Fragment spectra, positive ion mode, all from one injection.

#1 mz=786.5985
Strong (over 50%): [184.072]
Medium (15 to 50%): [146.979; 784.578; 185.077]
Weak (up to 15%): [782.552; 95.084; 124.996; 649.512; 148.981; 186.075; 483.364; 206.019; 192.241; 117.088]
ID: The ion is C44H85NO8P+. Estimated probability 0.98. RT = 12.2 min.
Assigned peaks: 206.019: C6H9NO5P+; 95.084: C7H11+

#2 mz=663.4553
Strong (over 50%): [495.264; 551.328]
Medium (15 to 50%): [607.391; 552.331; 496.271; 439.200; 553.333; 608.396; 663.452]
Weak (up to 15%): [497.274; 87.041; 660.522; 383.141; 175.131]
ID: Level 3: C42H63O4P | [M+H]+ | Tris(2,4-di-tert-butylphenyl)phosphate or isomer | CC(C)(C)c1ccc(OP(=O)(Oc2ccc(C(C)(C)C)cc2C(C)(C)C)Oc2ccc(C(C)(C)C)cc2C(C)(C)C)c(C(C)(C)C)c1. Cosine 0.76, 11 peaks. RT = 13.0 min.
Assigned peaks: 663.452: precursor; 607.391: C38H56O4P+ loss of C4H8; 551.328: C34H48O4P+; 495.264: C30H40O4P+; 439.200: C26H32O4P+; 383.141: C22H24O4P+

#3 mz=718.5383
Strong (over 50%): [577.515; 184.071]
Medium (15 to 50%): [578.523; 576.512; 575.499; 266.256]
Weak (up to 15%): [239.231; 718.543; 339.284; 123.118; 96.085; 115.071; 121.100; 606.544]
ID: The ion is C39H77NO8P+. Estimated probability 1.00. RT = 13.2 min.
Assigned peaks: 718.543: precursor; 606.544: C38H72NO4+; 578.523: C33H73NO4P+; 577.515: C37H69O4+; 576.512: C33H71NO4P+; 575.499: C37H67O4+; 121.100: C9H13+

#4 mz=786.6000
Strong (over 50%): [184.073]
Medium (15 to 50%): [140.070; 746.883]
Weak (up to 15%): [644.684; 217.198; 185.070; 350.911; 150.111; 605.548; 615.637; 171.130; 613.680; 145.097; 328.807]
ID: phosphatidylcholine; PC 36:2; C44H84NO8P; [M+H]+. RT = 13.5 min.
Assigned peaks: 615.637: C43H83O+; 605.548: C39H73O4+; 150.111: C6H16NO3+; 140.070: C7H10NO2+

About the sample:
Study organism: Homo sapiens
Mass spectrometer: maXis
Preparation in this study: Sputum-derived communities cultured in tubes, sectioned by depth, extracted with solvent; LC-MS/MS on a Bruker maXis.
Material: sputum culture section
Project: 3D WinCF Tubes
Accession: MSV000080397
